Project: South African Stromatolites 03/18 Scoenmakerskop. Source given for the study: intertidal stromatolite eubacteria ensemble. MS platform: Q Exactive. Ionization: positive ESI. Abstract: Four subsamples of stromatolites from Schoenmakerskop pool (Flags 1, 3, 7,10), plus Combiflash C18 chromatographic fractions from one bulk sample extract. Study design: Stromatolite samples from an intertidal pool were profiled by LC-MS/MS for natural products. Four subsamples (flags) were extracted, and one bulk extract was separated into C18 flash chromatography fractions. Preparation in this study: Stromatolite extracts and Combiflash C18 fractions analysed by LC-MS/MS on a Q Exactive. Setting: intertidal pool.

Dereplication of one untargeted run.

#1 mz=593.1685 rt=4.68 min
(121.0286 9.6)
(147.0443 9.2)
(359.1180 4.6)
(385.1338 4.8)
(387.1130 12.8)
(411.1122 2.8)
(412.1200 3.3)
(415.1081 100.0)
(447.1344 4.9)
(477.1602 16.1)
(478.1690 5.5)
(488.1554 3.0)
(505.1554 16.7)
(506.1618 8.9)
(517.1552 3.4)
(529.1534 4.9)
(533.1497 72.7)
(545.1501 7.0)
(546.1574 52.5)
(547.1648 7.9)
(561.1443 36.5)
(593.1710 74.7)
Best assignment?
No confident match or formula.

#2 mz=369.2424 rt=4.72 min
(93.0701 45.4) C7H9+
(95.0493 31.7) C6H7O+
(105.0702 55.3) C8H9+
(107.0856 58.5) C8H11+
(119.0856 100.0) C9H11+
(121.1014 46.0) C9H13+
(131.0857 79.6) C10H11+
(133.1014 81.2) C10H13+
(135.0805 69.5) C9H11O+
(143.0851 42.6) C11H11+
(145.1012 98.7) C11H13+
(147.1170 57.3) C11H15+
(149.0963 40.8) C10H13O+
(157.1014 70.0) C12H13+
(159.1171 47.8) C12H15+
(161.0959 34.9) C11H13O+
(171.1171 82.2) C13H15+ (C11H18O3 lost)
(173.1328 34.8) C13H17+ (C11H16O3 lost)
(183.1170 34.3) C14H15+ (C10H18O3 lost)
(185.1326 69.4) C14H17+ (C10H16O3 lost)
(189.1275 50.4) C13H17O+ (C11H16O2 lost)
(197.1328 53.9) C15H17+ (C9H16O3 lost)
Identity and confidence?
The ion is C24H33O3+. (p = 1.00)

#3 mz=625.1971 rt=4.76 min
(121.0286 43.0) C7H5O2+
(260.0692 4.8)
(300.0654 10.3) C19H10NO3+
(413.1292 4.8) C28H17N2O2+
(429.1241 5.3) C28H17N2O3+ (C10H12O4 lost)
(440.1178 14.4)
(455.1388 8.1) C30H19N2O3+ (C8H10O4 lost)
(456.1169 6.0)
(458.1285 9.7)
(471.1351 14.3) C30H19N2O4+ (C8H10O3 lost)
(499.1203 6.1)
(505.1577 6.0)
(506.1636 4.9)
(515.1414 5.9)
(517.1462 7.1)
(533.1495 100.0) C35H21N2O4+ (C3H8O3 lost)
(534.1577 16.3) C35H22N2O4+•
(550.1507 26.3)
(561.1440 28.1) C36H21N2O5+ (C2H8O2 lost)
(565.1746 78.6) C36H25N2O5+ (C2H4O2 lost)
(593.1711 14.5) C37H25N2O6+ (CH4O lost)
(622.7304 4.8)
Which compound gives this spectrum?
C38H29N2O7+; most likely C38H28N2O7 as [M+H]+. No structure assigned. (p = 0.93)

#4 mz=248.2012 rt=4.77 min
(91.0542 16.9) C7H7+ (C9H19NO lost)
(93.0699 23.0) C7H9+ (C9H17NO lost)
(95.0857 28.3) C7H11+ (C9H15NO lost)
(105.0700 23.7) C8H9+ (C8H17NO lost)
(107.0855 9.9) C8H11+ (C8H15NO lost)
(119.0860 27.3) C9H11+ (C7H15NO lost)
(121.1012 18.2) C9H13+ (C7H13NO lost)
(133.1014 40.0) C10H13+ (C6H13NO lost)
(135.0807 14.6) C9H11O+ (C7H15N lost)
(135.1168 16.2) C10H15+ (C6H11NO lost)
(145.1011 13.3) C11H13+ (C5H13NO lost)
(147.0808 11.4) C10H11O+ (C6H15N lost)
(147.1167 55.2) C11H15+ (C5H11NO lost)
(157.1015 11.9)
(161.1327 9.5) C12H17+ (C4H9NO lost)
(171.1165 26.2) C13H15+ (C3H11NO lost)
(187.1477 10.9) C14H19+ (C2H7NO lost)
(189.1638 100.0) C14H21+ (C2H5NO lost)
(203.1795 15.2) C15H23+ (CH3NO lost)
(213.1639 64.7) C16H21+ (H2O + NH3 lost)
(231.1744 95.7) C16H23O+ (NH3 lost)
(248.2023 35.0) C16H26NO+ precursor
Best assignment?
The ion is C16H26NO+. (p = 0.98)

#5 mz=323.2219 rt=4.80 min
(81.0701 16.6) C6H9+
(91.0544 13.7) C7H7+
(93.0700 16.9) C7H9+
(95.0857 23.5) C7H11+
(105.0699 18.4) C8H9+
(107.0856 15.0) C8H11+
(109.1011 13.1) C8H13+
(119.0855 21.4) C9H11+
(121.1011 24.9) C9H13+
(131.0854 13.4) C10H11+ (C9H20O4 lost)
(133.1012 38.9) C10H13+ (C9H18O4 lost)
(147.0807 14.2) C10H11O+ (C9H20O3 lost)
(147.1169 37.0) C11H15+ (C8H16O4 lost)
(157.1013 18.0) C12H13+ (C7H18O4 lost)
(171.1170 28.5) C13H15+ (C6H16O4 lost)
(187.1475 16.0) C14H19+ (C5H12O4 lost)
(189.1639 72.0) C14H21+ (C5H10O4 lost)
(203.1795 21.1) C15H23+ (C4H8O4 lost)
(213.1639 72.9) C16H21+ (C3H10O4 lost)
(231.1746 100.0) C16H23O+ (C3H8O3 lost)
(249.1839 16.5)
(323.2217 25.9) C19H31O4+ precursor
Identity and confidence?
The ion is C19H31O4+. (p = 1.00)

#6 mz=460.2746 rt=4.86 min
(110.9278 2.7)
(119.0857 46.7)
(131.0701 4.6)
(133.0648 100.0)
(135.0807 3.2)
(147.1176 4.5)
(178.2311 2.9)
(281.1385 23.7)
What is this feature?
No confident match or formula.

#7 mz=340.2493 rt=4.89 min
(79.0545 2.1)
(81.0702 8.2) C6H9+
(91.9030 3.0)
(95.0856 9.3) C7H11+
(105.0701 2.4)
(106.8816 2.0)
(109.1012 8.4) C8H13+
(128.0706 17.0) C6H10NO2+
(130.0864 100.0) C6H12NO2+
(136.0623 8.5)
(140.0707 7.9) C7H10NO2+
(168.0662 2.7)
(175.1477 2.5)
(193.1214 3.3)
(193.1590 4.7) C13H21O+ (C6H13NO3 lost)
(200.0919 5.0) C9H14NO4+ (C10H20 lost)
(262.2174 10.3) C17H28NO+ (C2H6O3 lost)
(277.0839 2.9)
(280.2291 4.4)
(282.2826 2.6)
(322.2381 29.2) C19H32NO3+ (H2O lost)
(340.2495 12.4) C19H34NO4+ precursor
Which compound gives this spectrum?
C19H34NO4+; most likely C19H33NO4 as [M+H]+. No structure assigned. Class: Carboxylic acids and derivatives. (p = 0.83)

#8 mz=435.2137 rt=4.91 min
(90.9768 2.2)
(107.0856 2.0)
(109.0649 11.9) C7H9O+
(115.0754 24.9) C6H11O2+
(145.1011 2.1)
(146.9819 29.2) C2H5NaO4P+
(203.0441 6.7) C6H13NaO4P+
(221.0551 12.2) C6H15NaO5P+
(321.1442 100.0) C12H27NaO6P+ (C6H10O2 lost)
What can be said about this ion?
C18H37NaO8P+; most likely C18H37O8P as [M+Na]+. No structure assigned. Class: Organic phosphoric acids and derivatives. (p = 0.97).
Candidates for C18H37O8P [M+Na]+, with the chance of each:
  bis(2-butoxyethyl) 2-(4-oxobutoxy)ethyl phosphate, CCCCOCCOP(=O)(OCCOCCCC)OCCOCCCC=O (0.11)
  CCCCOCCOP(=O)(OCCOCCCC)OCCOC(=O)CCC (in silico) (0.08)
  CCCCOCCOP(=O)(OCCOCCCC)OCCOC(=O)C(C)C (in silico) (0.03)
  none of these (0.78)

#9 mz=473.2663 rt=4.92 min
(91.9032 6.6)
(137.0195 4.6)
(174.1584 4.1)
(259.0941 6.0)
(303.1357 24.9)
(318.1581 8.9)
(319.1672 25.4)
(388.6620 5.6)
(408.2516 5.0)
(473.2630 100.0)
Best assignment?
Not annotated.

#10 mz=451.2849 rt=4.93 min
(97.0649 9.9) C6H9O+
(105.0700 12.2) C8H9+
(109.0652 26.2) C7H9O+
(109.1014 13.8) C8H13+
(125.0599 11.2) C7H9O2+
(131.0857 15.0) C10H11+
(133.1010 11.3) C10H13+
(137.0599 13.1) C8H9O2+
(139.0752 28.2) C8H11O2+
(145.1016 24.1) C11H13+
(147.0807 54.7) C10H11O+
(159.1170 10.6) C12H15+
(161.0960 10.6) C11H13O+
(163.0754 13.0) C10H11O2+
(163.1119 14.8) C11H15O+
(167.0703 100.0) C9H11O3+
(177.1280 11.4) C12H17O+
(187.1118 9.7) C13H15O+
(197.1326 10.8) C15H17+
(205.1224 21.7) C13H17O2+
(223.1328 71.2) C13H19O3+
(451.2903 17.2) C29H39O4+ precursor
Annotation?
Best ion formula, uncertain: C29H39O4+. (p = 0.75)

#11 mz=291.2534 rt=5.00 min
(83.0857 3.1)
(85.1014 25.6) C6H13+
(89.0598 100.0)
(90.9766 2.6)
(91.9041 3.9)
(107.0705 6.8) C4H11O3+ (C12H24O lost)
(119.0866 2.4)
(133.0862 13.1)
(151.0966 29.8) C6H15O4+ (C10H20 lost)
(263.0898 5.4)
(273.0743 3.9)
Best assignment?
C16H35O4+; most likely C16H34O4 as [M+H]+. No structure assigned. Class: Organooxygen compounds. (p = 0.99).
Candidates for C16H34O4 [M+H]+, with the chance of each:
  2-[2-(2-decoxyethoxy)ethoxy]ethanol, CCCCCCCCCCOCCOCCOCCO (0.30)
  2-[2-[2-(8-methylnonoxy)ethoxy]ethoxy]ethanol, CC(C)CCCCCCCOCCOCCOCCO (0.16)
  2-[2-[2-(7-methylnonoxy)ethoxy]ethoxy]ethanol, CCC(C)CCCCCCOCCOCCOCCO (0.06)
  2-[2-[2-(3-methylnonoxy)ethoxy]ethoxy]ethanol, CCCCCCC(C)CCOCCOCCOCCO (0.06)
  none of these (0.42)

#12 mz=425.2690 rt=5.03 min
(81.0701 8.6) C6H9+
(90.9768 15.6)
(93.0701 6.7) C7H9+
(95.0493 13.1) C6H7O+
(95.0856 8.0) C7H11+
(105.0698 16.8) C8H9+
(107.0857 8.5) C8H11+
(109.1013 100.0) C8H13+
(119.0857 11.0) C9H11+
(121.0650 5.9) C8H9O+
(133.1012 6.0) C10H13+
(135.0804 14.8) C9H11O+
(143.0855 9.0) C11H11+
(145.1009 8.4) C11H13+
(147.0805 6.9) C10H11O+
(159.0806 13.9) C11H11O+
(209.1325 8.7) C16H17+
(220.9347 12.4)
(227.1438 7.9) C16H19O+ (C11H18O3 lost)
(288.9227 8.0)
(322.3101 6.5)
(407.2545 18.5)
What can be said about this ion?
The ion is C27H37O4+. Class: Prenol lipids. (p = 1.00)

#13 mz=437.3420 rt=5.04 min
(81.0702 20.7) C6H9+
(95.0856 35.2) C7H11+
(107.0857 20.8) C8H11+
(109.1013 38.2) C8H13+
(119.0855 20.0) C9H11+
(121.1012 19.9) C9H13+
(133.1013 16.5) C10H13+
(135.1169 13.6) C10H15+
(145.1014 15.1) C11H13+
(147.1170 14.6) C11H15+
(149.1328 30.1) C11H17+
(159.1168 15.0) C12H15+
(163.1477 14.0) C12H19+
(175.1483 14.5) C13H19+
(177.1638 18.1) C13H21+
(189.1640 22.4) C14H21+
(201.1638 19.2) C15H21+
(203.1797 25.7) C15H23+
(215.1798 31.0) C16H23+
(295.2417 13.6) C22H31+ (C8H14O2 lost)
(391.3363 70.5) C29H43+ (CH2O2 lost)
(437.3418 100.0) C30H45O2+ precursor
Which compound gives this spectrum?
The ion is C30H45O2+. Class: Prenol lipids. (p = 1.00)

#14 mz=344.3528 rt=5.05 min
(100.1122 11.9) C6H14N+
(105.0335 1.8)
(106.0366 1.2)
(112.1120 0.6) C7H14N+
(126.1277 0.6)
(130.1227 0.9) C7H16NO+
(130.1590 0.6)
(142.1592 15.6) C9H20N+
(163.0755 1.9)
(164.0788 1.9)
(168.1748 5.1) C11H22N+ (C10H24O2 lost)
(186.1854 10.2) C11H24NO+ (C10H22O lost)
(326.3434 1.1)
(344.3528 100.0) C21H46NO2+ precursor
Best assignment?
C21H46NO2+; most likely C21H45NO2 as [M+H]+. No structure assigned. (p = 0.88).
Candidates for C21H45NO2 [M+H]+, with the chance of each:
  CCCCCCCCCCOCC(O)CN(CCCC)CCCC (in silico) (0.11)
  none of these (0.89)

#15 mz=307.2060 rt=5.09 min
(79.0545 22.1) C6H7+
(93.0700 32.2) C7H9+
(95.0493 37.1) C6H7O+
(105.0700 41.7) C8H9+
(107.0857 22.7) C8H11+
(119.0856 44.2) C9H11+ (C13H16O lost)
(131.0855 26.2) C10H11+ (C12H16O lost)
(133.1013 38.3) C10H13+ (C12H14O lost)
(143.0855 41.3) C11H11+ (C11H16O lost)
(145.1015 31.2) C11H13+ (C11H14O lost)
(157.1013 47.1) C12H13+ (C10H14O lost)
(159.1169 22.8) C12H15+ (C10H12O lost)
(169.1015 19.1) C13H13+ (C9H14O lost)
(171.1175 27.0) C13H15+ (C9H12O lost)
(173.1326 22.6) C13H17+ (C9H10O lost)
(183.1171 100.0) C14H15+ (C8H12O lost)
(195.1167 20.2) C15H15+ (C7H12O lost)
(197.1327 26.9) C15H17+ (C7H10O lost)
(198.1403 34.7) C15H18+•
(209.1330 21.6) C16H17+ (C6H10O lost)
(223.1482 20.1) C17H19+ (C5H8O lost)
(307.2069 51.4) C22H27O+ precursor
Annotation?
Best ion formula, uncertain: C22H27O+. (p = 0.81)

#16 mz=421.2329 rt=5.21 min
(141.0887 1.4) C6H14NaO2+
(146.9818 29.7) C2H5NaO4P+
(203.0444 5.8) C6H13NaO4P+
(221.0552 10.3) C6H15NaO5P+
(321.1440 30.2) C12H27NaO6P+ (C6H12O lost)
(421.2329 100.0) C18H39NaO7P+ precursor
What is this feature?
C18H39NaO7P+; most likely C18H39O7P as [M+Na]+. No structure assigned. Class: Organic phosphoric acids and derivatives. (p = 1.00).
Candidates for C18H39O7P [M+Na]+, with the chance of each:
  Tri(butoxyethyl)phosphate, CCCCOCCOP(=O)(OCCOCCCC)OCCOCCCC (0.14)
  none of these (0.86)

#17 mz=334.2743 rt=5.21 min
(83.0857 2.6)
(91.0543 19.8) C7H7+
(97.1013 3.6)
(105.0700 9.1) C8H9+
(117.0700 30.2) C9H9+
(119.0858 2.9)
(120.0809 18.2) C8H10N+
(131.0856 13.8) C10H11+
(145.1013 2.2)
(162.0916 3.8)
(257.2264 2.9)
(274.2531 100.0) C19H32N+ (C2H4O2 lost)
(316.2638 30.3) C21H34NO+ (H2O lost)
(334.2748 5.1) C21H36NO2+ precursor
What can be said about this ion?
C21H36NO2+; most likely C21H35NO2 as [M+H]+. No structure assigned. Class: Benzene and substituted derivatives. (p = 0.99).
Candidates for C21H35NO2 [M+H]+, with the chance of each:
  CCCCCCCCCCC(O)C(Cc1ccccc1)NC(C)=O (in silico) (0.20)
  none of these (0.80)

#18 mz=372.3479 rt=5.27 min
(81.0701 56.6) C6H9+
(83.0857 78.5) C6H11+
(85.1014 15.4) C6H13+
(95.0856 67.0) C7H11+
(97.1013 100.0) C7H13+
(107.0856 13.7) C8H11+
(109.1013 35.3) C8H13+
(111.1169 52.7) C8H15+
(121.1012 22.1) C9H13+
(123.1169 24.6) C9H15+
(125.1326 19.0) C9H17+
(133.1013 16.7) C10H13+
(135.1168 19.3) C10H15+
(147.1168 14.9) C11H15+
(161.1326 14.8) C12H17+
(175.1483 15.8) C13H19+ (C9H27NO3 lost)
(301.2890 21.7) C22H37+ (H9NO3 lost)
(319.2998 48.3) C22H39O+ (2 H2O + NH3 lost)
(336.3275 13.6) C22H42NO+ (2 H2O lost)
(337.3101 14.7) C22H41O2+ (H2O + NH3 lost)
(354.3371 30.9) C22H44NO2+ (H2O lost)
(355.3208 25.7) C22H43O3+ (NH3 lost)
Which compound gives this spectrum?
The ion is C22H46NO3+. (p = 1.00)

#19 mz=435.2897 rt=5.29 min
(81.0701 23.5) C6H9+
(93.0698 36.1) C7H9+
(95.0856 23.8) C7H11+
(105.0699 38.8) C8H9+
(107.0855 26.6) C8H11+
(109.0649 100.0) C7H9O+
(109.1013 21.4) C8H13+
(119.0856 38.8) C9H11+
(121.1011 48.6) C9H13+
(131.0855 32.8) C10H11+
(135.0805 30.8) C9H11O+
(143.0856 22.0) C11H11+
(145.1012 50.7) C11H13+
(147.1165 26.8) C11H15+
(157.1014 40.3) C12H13+
(159.1170 26.9) C12H15+
(171.1170 36.9) C13H15+
(173.1324 20.4) C13H17+
(183.1177 24.1) C14H15+
(195.1171 37.8) C15H15+
(197.1324 28.9) C15H17+
(299.2009 21.1) C20H27O2+ (C9H12O lost)
What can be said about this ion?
The ion is C29H39O3+. (p = 0.93)

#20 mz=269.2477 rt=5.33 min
(81.0701 20.4) C6H9+ (C11H24O2 lost)
(83.0857 32.1) C6H11+ (C11H22O2 lost)
(85.0651 11.3) C5H9O+ (C12H24O lost)
(93.0700 8.1) C7H9+ (C10H24O2 lost)
(95.0859 28.8) C7H11+ (C10H22O2 lost)
(97.1013 21.4) C7H13+ (C10H20O2 lost)
(107.0856 19.4) C8H11+ (C9H22O2 lost)
(109.1013 100.0) C8H13+ (C9H20O2 lost)
(111.1169 25.1) C8H15+ (C9H18O2 lost)
(121.1013 22.7) C9H13+ (C8H20O2 lost)
(123.1169 64.0) C9H15+ (C8H18O2 lost)
(127.1118 16.3) C8H15O+ (C9H18O lost)
(135.1169 17.2) C10H15+ (C7H18O2 lost)
(137.1325 48.0) C10H17+ (C7H16O2 lost)
(149.1326 26.0)
(151.1483 11.2) C11H19+ (C6H14O2 lost)
(163.1485 16.1)
(177.1643 10.0)
(191.1796 23.5) C14H23+ (C3H10O2 lost)
(222.1407 7.9)
(233.2271 15.2) C17H29+ (2 H2O lost)
(269.2480 14.1) C17H33O2+ precursor
Identity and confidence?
C17H33O2+; most likely C17H32O2 as [M+H]+. No structure assigned. (p = 0.84).
Candidates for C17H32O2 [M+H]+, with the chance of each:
  CC(O)CC1C(C)(O)CCC2C(C)(C)CCCC21C (0.16)
  none of these (0.84)

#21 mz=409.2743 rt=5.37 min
(81.0701 40.3) C6H9+
(93.0699 80.2) C7H9+
(95.0491 66.2) C6H7O+
(95.0855 38.4) C7H11+
(105.0699 75.0) C8H9+
(107.0857 47.1) C8H11+
(109.1016 37.2) C8H13+
(119.0855 100.0) C9H11+
(121.0649 26.8) C8H9O+
(121.1012 55.5) C9H13+
(131.0857 39.2) C10H11+
(133.1013 56.3) C10H13+
(143.0856 49.0) C11H11+
(145.1012 69.9) C11H13+
(147.1168 50.4) C11H15+
(157.1013 82.0) C12H13+
(159.1172 73.5) C12H15+
(161.0962 24.6) C11H13O+
(169.1015 30.1) C13H13+
(171.1169 43.5) C13H15+
(173.1326 31.7) C13H17+
(175.1119 30.6) C12H15O+
Identity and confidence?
The ion is C27H37O3+. (p = 0.97)

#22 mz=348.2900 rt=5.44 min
(82.9453 2.8)
(83.0857 4.2) C6H11+
(91.0544 22.2) C7H7+
(97.1011 6.1) C7H13+
(105.0700 16.9) C8H9+
(117.0700 18.0) C9H9+
(119.0856 6.6) C9H11+
(120.0809 22.4) C8H10N+
(131.0854 17.2) C10H11+
(145.1020 2.9)
(159.1167 4.0) C12H15+ (C10H23NO2 lost)
(162.0917 6.2) C10H12NO+ (C12H26O lost)
(288.2688 100.0) C20H34N+ (C2H4O2 lost)
(307.2060 3.2)
(330.2793 48.8) C22H36NO+ (H2O lost)
(348.2881 3.8) C22H38NO2+ precursor
Best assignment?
The ion is C22H38NO2+. Class: Benzene and substituted derivatives. (p = 1.00)

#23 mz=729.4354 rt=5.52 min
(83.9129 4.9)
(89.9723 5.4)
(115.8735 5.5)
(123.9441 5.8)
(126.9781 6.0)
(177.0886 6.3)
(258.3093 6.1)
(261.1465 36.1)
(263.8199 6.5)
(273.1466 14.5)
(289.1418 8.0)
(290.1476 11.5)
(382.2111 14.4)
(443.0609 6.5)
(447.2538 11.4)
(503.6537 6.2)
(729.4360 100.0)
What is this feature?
Unassigned.

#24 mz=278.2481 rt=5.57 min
(79.0545 15.0) C6H7+ (C12H25NO lost)
(81.0701 100.0) C6H9+ (C12H23NO lost)
(93.0700 28.8) C7H9+ (C11H23NO lost)
(95.0856 95.2) C7H11+ (C11H21NO lost)
(107.0856 30.2) C8H11+ (C10H21NO lost)
(109.1013 65.5) C8H13+ (C10H19NO lost)
(121.1012 33.6) C9H13+ (C9H19NO lost)
(123.1169 37.8) C9H15+ (C9H17NO lost)
(133.1012 15.4) C10H13+ (C8H19NO lost)
(135.1168 33.5) C10H15+ (C8H17NO lost)
(137.1326 19.6) C10H17+ (C8H15NO lost)
(145.1013 17.4) C11H13+ (C7H19NO lost)
(147.1168 17.3) C11H15+ (C7H17NO lost)
(149.1326 27.3) C11H17+ (C7H15NO lost)
(159.1170 17.0)
(161.1327 15.7) C12H17+ (C6H15NO lost)
(163.1482 26.0) C12H19+ (C6H13NO lost)
(173.1326 22.4)
(177.1638 17.8) C13H21+ (C5H11NO lost)
(243.2110 46.2) C18H27+ (H2O + NH3 lost)
(261.2215 92.5) C18H29O+ (NH3 lost)
(278.2482 50.7) C18H32NO+ precursor
Annotation?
The ion is C18H32NO+. (p = 0.96)

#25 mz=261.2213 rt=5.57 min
(79.0548 7.4) C6H7+ (C12H22O lost)
(81.0702 21.0) C6H9+ (C12H20O lost)
(93.0700 23.3) C7H9+ (C11H20O lost)
(95.0859 18.6) C7H11+ (C11H18O lost)
(105.0700 9.7) C8H9+ (C10H20O lost)
(107.0857 21.6) C8H11+ (C10H18O lost)
(109.1016 11.2) C8H13+ (C10H16O lost)
(119.0855 13.6) C9H11+ (C9H18O lost)
(121.1012 32.1) C9H13+ (C9H16O lost)
(131.0855 10.4) C10H11+ (C8H18O lost)
(133.1014 8.3) C10H13+ (C8H16O lost)
(135.1169 30.7) C10H15+ (C8H14O lost)
(145.1014 7.6) C11H13+ (C7H16O lost)
(147.1173 9.8) C11H15+ (C7H14O lost)
(149.1326 20.7) C11H17+ (C7H12O lost)
(161.1328 9.6) C12H17+ (C6H12O lost)
(163.1483 19.4) C12H19+ (C6H10O lost)
(173.1330 8.3) C13H17+ (C5H12O lost)
(179.1146 7.3)
(187.1485 7.4) C14H19+ (C4H10O lost)
(243.2108 34.6) C18H27+ (H2O lost)
(261.2218 100.0) C18H29O+ precursor
Identity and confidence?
The ion is C18H29O+. Class: Fatty Acyls. (p = 1.00) Possibly an in-source product of 24.
